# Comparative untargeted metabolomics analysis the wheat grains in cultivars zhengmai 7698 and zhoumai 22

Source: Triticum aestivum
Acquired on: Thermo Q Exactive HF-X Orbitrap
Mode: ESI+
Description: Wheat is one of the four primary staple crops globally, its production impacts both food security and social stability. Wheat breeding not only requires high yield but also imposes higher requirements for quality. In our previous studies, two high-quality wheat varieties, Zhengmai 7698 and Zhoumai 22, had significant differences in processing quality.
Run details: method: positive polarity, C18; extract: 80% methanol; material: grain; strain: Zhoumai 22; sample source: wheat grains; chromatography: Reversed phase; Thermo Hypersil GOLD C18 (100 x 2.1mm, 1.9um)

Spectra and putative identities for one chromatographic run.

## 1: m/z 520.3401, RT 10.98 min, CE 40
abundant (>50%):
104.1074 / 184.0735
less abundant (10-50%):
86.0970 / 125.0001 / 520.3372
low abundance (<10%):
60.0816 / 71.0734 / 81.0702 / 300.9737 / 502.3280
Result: [M+H]+ of LPC 18:2, C26H50NO7P (rule-based lipid annotation).
Assigned peaks: 60.0816 C3H10N+; 86.0970 C5H12N+; 104.1074 C5H14NO+; 125.0001 C2H6O4P+; 184.0735 C5H15NO4P+; 520.3372 precursor

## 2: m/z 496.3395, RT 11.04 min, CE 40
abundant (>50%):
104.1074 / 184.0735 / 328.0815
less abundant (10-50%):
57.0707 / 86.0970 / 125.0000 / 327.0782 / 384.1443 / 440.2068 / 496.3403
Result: lysophosphatidylcholine; LPC 16:0; C24H50NO7P; [M+H]+.
Assigned peaks: 57.0707 C4H9+; 86.0970 C5H12N+; 104.1074 C5H14NO+; 125.0000 C2H6O4P+; 184.0735 C5H15NO4P+; 496.3403 precursor

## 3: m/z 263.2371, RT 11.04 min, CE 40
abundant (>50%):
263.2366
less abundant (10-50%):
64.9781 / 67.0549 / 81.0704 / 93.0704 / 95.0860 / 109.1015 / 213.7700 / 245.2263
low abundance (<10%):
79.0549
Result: Composition C18H31O+; not identified further.
Assigned peaks: 67.0549 C5H7+ loss of C13H24O; 79.0549 C6H7+ loss of C12H24O; 81.0704 C6H9+ loss of C12H22O; 93.0704 C7H9+ loss of C11H22O; 95.0860 C7H11+ loss of C11H20O; 109.1015 C8H13+ loss of C10H18O; 245.2263 C18H29+ loss of H2O; 263.2366 precursor

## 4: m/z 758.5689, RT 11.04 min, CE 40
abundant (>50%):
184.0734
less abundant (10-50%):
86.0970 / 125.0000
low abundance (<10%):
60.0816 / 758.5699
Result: phosphatidylcholine; PC 34:2; C42H80NO8P; [M+H]+. Only the total of carbons and double bonds is known.
Assigned peaks: 86.0970 C5H12N+; 125.0000 C2H6O4P+; 184.0734 C5H15NO4P+; 758.5699 precursor

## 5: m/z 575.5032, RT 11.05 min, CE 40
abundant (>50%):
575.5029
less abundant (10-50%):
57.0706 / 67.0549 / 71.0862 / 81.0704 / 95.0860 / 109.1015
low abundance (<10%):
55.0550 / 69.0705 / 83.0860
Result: Composition C37H67O4+; not identified further.
Assigned peaks: 55.0550 C4H7+; 57.0706 C4H9+; 67.0549 C5H7+; 69.0705 C5H9+; 71.0862 C5H11+; 81.0704 C6H9+; 83.0860 C6H11+; 95.0860 C7H11+; 109.1015 C8H13+; 575.5029 precursor

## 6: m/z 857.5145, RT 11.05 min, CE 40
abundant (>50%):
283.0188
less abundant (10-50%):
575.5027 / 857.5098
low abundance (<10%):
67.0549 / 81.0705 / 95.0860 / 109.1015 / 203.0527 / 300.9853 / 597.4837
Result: Likely formula C43H79O13P ([M+Na]+, ion C43H79NaO13P+).
Assigned peaks: 67.0549 C5H7+; 81.0705 C6H9+; 95.0860 C7H11+; 203.0527 C6H12NaO6+; 283.0188 C6H13NaO9P+; 857.5098 precursor

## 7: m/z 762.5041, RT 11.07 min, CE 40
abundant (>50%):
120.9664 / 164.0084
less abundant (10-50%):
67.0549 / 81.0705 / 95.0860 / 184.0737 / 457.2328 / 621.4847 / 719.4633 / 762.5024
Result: Composition C41H74NNaO8P+; not identified further. Class: Glycerophospholipids.
Assigned peaks: 67.0549 C5H7+; 81.0705 C6H9+; 95.0860 C7H11+; 164.0084 C2H8NNaO4P+; 457.2328 C21H39NaO7P+; 621.4847 C39H66NaO4+ loss of C2H8NO4P; 719.4633 C39H69NaO8P+ loss of C2H5N; 762.5024 precursor

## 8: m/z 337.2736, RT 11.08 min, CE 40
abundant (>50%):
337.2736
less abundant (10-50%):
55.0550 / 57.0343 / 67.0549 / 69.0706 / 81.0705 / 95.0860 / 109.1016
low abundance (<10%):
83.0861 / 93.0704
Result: Composition C21H37O3+; not identified further. May be an in-source fragment.
Assigned peaks: 55.0550 C4H7+; 57.0343 C3H5O+; 67.0549 C5H7+; 69.0706 C5H9+; 81.0705 C6H9+; 83.0861 C6H11+; 93.0704 C7H9+; 95.0860 C7H11+; 109.1016 C8H13+; 337.2736 precursor

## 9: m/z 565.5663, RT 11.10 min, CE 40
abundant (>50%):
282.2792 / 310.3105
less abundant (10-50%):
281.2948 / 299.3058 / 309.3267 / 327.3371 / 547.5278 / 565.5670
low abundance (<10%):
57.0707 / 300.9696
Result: Likely formula C36H72N2O2 ([M+H]+, ion C36H73N2O2+).
Assigned peaks: 57.0707 C4H9+; 281.2948 C18H37N2+; 282.2792 C18H36NO+; 299.3058 C18H39N2O+; 309.3267 C20H41N2+; 310.3105 C20H40NO+; 327.3371 C20H43N2O+; 565.5670 precursor
Candidates for C36H72N2O2 [M+H]+, with the chance of each: N-[2-(hexadecanoylamino)ethyl]octadecanamide, CCCCCCCCCCCCCCCCCC(=O)NCCNC(=O)CCCCCCCCCCCCCCC: 0.54; other: 0.46

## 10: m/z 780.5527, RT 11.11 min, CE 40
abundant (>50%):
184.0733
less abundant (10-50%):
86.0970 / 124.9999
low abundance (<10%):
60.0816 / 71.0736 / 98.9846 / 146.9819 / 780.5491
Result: Likely formula C44H78NO8P ([M+H]+, ion C44H79NO8P+).
Assigned peaks: 60.0816 C3H10N+; 86.0970 C5H12N+; 124.9999 C2H6O4P+; 184.0733 C5H15NO4P+; 780.5491 precursor

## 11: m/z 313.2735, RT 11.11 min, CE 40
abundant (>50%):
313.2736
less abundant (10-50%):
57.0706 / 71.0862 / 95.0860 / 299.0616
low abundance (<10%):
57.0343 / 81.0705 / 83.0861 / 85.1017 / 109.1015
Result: Composition C19H37O3+; not identified further. May be an in-source fragment.
Assigned peaks: 57.0343 C3H5O+; 57.0706 C4H9+; 71.0862 C5H11+; 81.0705 C6H9+; 83.0861 C6H11+; 85.1017 C6H13+; 95.0860 C7H11+; 109.1015 C8H13+; 313.2736 precursor

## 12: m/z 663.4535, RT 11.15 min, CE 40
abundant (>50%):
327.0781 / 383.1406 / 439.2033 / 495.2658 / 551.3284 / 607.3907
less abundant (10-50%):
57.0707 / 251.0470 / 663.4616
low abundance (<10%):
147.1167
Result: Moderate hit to Tris(2,4-di-tert-butylphenyl)phosphate, CC(C)(C)c1ccc(OP(=O)(Oc2ccc(C(C)(C)C)cc2C(C)(C)C)Oc2ccc(C(C)(C)C)cc2C(C)(C)C)c(C(C)(C)C)c1; C42H63O4P as [M+H]+. The formula is firmer than the structure.
Assigned peaks: 327.0781 C18H16O4P+; 383.1406 C22H24O4P+; 439.2033 C26H32O4P+; 495.2658 C30H40O4P+ loss of C12H24; 551.3284 C34H48O4P+ loss of C8H16; 607.3907 C38H56O4P+ loss of C4H8; 663.4616 precursor

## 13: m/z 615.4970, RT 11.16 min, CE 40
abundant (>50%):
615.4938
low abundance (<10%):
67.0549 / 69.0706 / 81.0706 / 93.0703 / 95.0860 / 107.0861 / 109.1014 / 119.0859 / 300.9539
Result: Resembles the [M+H]+ spectrum of DG 36:6 (m/z 613.4827); the precursor differs by +H2. Likely C39H66O5, observed as [M+H]+. Probably two more hydrogens (a reduced form); the site is not known. Treat the relationship as a lead only.
Assigned peaks: 67.0549 C5H7+; 69.0706 C5H9+; 81.0706 C6H9+; 93.0703 C7H9+; 95.0860 C7H11+; 107.0861 C8H11+; 109.1014 C8H13+; 119.0859 C9H11+; 615.4938 precursor

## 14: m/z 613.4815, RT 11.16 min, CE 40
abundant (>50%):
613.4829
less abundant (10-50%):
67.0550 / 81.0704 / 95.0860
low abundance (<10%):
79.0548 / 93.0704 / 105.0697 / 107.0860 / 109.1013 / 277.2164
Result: Likely formula C39H64O5 ([M+H]+, ion C39H65O5+). Class: Glycerolipids.
Assigned peaks: 67.0550 C5H7+; 79.0548 C6H7+; 81.0704 C6H9+; 93.0704 C7H9+; 95.0860 C7H11+; 105.0697 C8H9+; 107.0860 C8H11+; 109.1013 C8H13+; 277.2164 C18H29O2+; 613.4829 precursor

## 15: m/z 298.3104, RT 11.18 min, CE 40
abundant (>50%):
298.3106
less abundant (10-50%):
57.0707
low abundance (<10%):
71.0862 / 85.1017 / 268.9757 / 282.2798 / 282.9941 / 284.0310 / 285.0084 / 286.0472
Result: Likely formula C19H39NO ([M+H]+, ion C19H40NO+).
Assigned peaks: 57.0707 C4H9+; 71.0862 C5H11+; 85.1017 C6H13+; 282.2798 C18H36NO+ loss of CH4; 298.3106 precursor

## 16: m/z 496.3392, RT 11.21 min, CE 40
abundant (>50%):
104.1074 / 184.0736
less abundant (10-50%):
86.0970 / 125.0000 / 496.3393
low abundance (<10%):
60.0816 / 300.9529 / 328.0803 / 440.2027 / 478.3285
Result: [M+H]+ of LPC 16:0, C24H50NO7P (rule-based lipid annotation). Branching and the place of the chain on the backbone are not determined.
Assigned peaks: 60.0816 C3H10N+; 86.0970 C5H12N+; 104.1074 C5H14NO+; 125.0000 C2H6O4P+; 184.0736 C5H15NO4P+; 496.3393 precursor

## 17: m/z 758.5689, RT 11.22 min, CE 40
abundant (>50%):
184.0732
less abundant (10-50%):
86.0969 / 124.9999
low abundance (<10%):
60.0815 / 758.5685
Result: Level 3: PC 34:2 | C42H80NO8P | [M+H]+.
Assigned peaks: 86.0969 C5H12N+; 124.9999 C2H6O4P+; 184.0732 C5H15NO4P+; 758.5685 precursor

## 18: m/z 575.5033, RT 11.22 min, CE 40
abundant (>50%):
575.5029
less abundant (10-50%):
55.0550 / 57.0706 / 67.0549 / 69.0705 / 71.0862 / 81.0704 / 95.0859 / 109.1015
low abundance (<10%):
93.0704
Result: Likely formula C37H68O5 ([M+H-H2O]+, ion C37H67O4+). Class: Glycerolipids.
Assigned peaks: 55.0550 C4H7+; 57.0706 C4H9+; 67.0549 C5H7+; 69.0705 C5H9+; 71.0862 C5H11+; 81.0704 C6H9+; 93.0704 C7H9+; 95.0859 C7H11+; 109.1015 C8H13+; 575.5029 precursor

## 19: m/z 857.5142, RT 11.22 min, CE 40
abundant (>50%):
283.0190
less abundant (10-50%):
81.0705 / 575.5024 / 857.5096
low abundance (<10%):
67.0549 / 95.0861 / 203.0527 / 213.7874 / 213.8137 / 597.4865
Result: Likely formula C43H79O13P ([M+Na]+, ion C43H79NaO13P+).
Assigned peaks: 67.0549 C5H7+; 81.0705 C6H9+; 95.0861 C7H11+; 203.0527 C6H12NaO6+; 283.0190 C6H13NaO9P+; 575.5024 C35H68NaO4+; 857.5096 precursor

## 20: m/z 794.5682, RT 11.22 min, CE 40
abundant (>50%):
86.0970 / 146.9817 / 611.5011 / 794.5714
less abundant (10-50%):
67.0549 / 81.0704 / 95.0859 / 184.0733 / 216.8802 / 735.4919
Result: Best ion formula, uncertain: C43H82NNaO8P+.
Assigned peaks: 67.0549 C5H7+; 81.0704 C6H9+; 86.0970 C5H12N+; 95.0859 C7H11+; 146.9817 C2H5NaO4P+; 794.5714 precursor

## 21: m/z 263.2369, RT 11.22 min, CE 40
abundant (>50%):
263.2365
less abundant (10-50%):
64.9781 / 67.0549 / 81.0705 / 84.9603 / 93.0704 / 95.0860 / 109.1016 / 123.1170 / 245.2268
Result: Composition C18H31O+; not identified further. May be an in-source fragment.
Assigned peaks: 67.0549 C5H7+ loss of C13H24O; 81.0705 C6H9+ loss of C12H22O; 93.0704 C7H9+ loss of C11H22O; 95.0860 C7H11+ loss of C11H20O; 109.1016 C8H13+ loss of C10H18O; 123.1170 C9H15+ loss of C9H16O; 245.2268 C18H29+ loss of H2O; 263.2365 precursor

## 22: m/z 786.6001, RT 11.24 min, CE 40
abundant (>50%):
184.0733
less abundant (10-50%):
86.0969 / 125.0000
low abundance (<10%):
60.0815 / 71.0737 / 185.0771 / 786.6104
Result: PC 36:2, C44H84NO8P, [M+H]+; phosphatidylcholine by its class-specific fragments. Sum composition; the individual chains are not resolved.
Assigned peaks: 86.0969 C5H12N+; 125.0000 C2H6O4P+; 184.0733 C5H15NO4P+; 786.6104 precursor

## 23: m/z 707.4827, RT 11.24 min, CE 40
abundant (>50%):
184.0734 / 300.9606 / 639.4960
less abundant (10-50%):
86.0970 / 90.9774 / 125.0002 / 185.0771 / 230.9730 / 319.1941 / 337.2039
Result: C33H68N6O8P+ fits the precursor and fragments; [M+H]+ of C33H67N6O8P. Structure not assigned.
Assigned peaks: 86.0970 C5H12N+; 125.0002 C2H6O4P+; 184.0734 C5H15NO4P+

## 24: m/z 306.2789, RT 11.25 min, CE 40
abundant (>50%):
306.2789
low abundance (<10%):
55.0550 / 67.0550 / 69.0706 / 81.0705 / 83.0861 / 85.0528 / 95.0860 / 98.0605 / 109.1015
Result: Composition C20H36NO+; not identified further.
Assigned peaks: 55.0550 C4H7+; 67.0550 C5H7+; 69.0706 C5H9+; 81.0705 C6H9+; 83.0861 C6H11+; 95.0860 C7H11+; 98.0605 C5H8NO+; 109.1015 C8H13+ loss of C12H23NO; 306.2789 precursor

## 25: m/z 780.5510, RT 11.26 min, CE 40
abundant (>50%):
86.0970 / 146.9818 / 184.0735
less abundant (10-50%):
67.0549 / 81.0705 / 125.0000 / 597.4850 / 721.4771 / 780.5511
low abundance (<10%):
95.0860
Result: Composition C42H80NNaO8P+; not identified further. Class: Glycerophospholipids.
Assigned peaks: 67.0549 C5H7+; 81.0705 C6H9+; 86.0970 C5H12N+; 95.0860 C7H11+; 146.9818 C2H5NaO4P+; 721.4771 C39H71NaO8P+ loss of C3H9N; 780.5511 precursor

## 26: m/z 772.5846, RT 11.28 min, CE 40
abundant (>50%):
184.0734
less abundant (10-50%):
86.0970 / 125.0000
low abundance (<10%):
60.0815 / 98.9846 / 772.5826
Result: Composition C43H83NO8P+; not identified further.
Assigned peaks: 86.0970 C5H12N+; 125.0000 C2H6O4P+; 184.0734 C5H15NO4P+; 772.5826 precursor

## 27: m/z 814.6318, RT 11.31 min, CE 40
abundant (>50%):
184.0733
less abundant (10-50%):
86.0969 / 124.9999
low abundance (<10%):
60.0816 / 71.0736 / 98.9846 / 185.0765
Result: Lipid: PC 38:2 (C46H88NO8P, [M+H]+).
Assigned peaks: 86.0969 C5H12N+; 124.9999 C2H6O4P+; 184.0733 C5H15NO4P+

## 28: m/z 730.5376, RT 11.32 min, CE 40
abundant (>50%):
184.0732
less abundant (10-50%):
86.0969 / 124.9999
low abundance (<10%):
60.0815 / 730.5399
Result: [M+H]+ of PC 32:2, C40H76NO8P (rule-based lipid annotation). Only the total of carbons and double bonds is known.
Assigned peaks: 86.0969 C5H12N+; 124.9999 C2H6O4P+; 184.0732 C5H15NO4P+; 730.5399 precursor

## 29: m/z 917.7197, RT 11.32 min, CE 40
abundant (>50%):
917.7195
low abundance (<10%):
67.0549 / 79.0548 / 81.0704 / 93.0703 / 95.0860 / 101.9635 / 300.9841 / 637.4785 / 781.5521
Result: Best ion formula, uncertain: C57H98NaO7+.
Assigned peaks: 67.0549 C5H7+; 79.0548 C6H7+; 81.0704 C6H9+; 93.0703 C7H9+; 95.0860 C7H11+; 917.7195 precursor

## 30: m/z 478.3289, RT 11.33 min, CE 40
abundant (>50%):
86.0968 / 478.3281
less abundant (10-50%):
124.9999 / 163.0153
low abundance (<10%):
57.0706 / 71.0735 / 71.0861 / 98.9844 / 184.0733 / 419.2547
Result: [M+H-H2O]+ of LPC 16:0, C24H50NO7P.
Assigned peaks: 57.0706 C4H9+; 71.0861 C5H11+; 86.0968 C5H12N+; 98.9844 H4O4P+; 124.9999 C2H6O4P+; 163.0153 C5H8O4P+; 184.0733 C5H15NO4P+; 478.3281 precursor
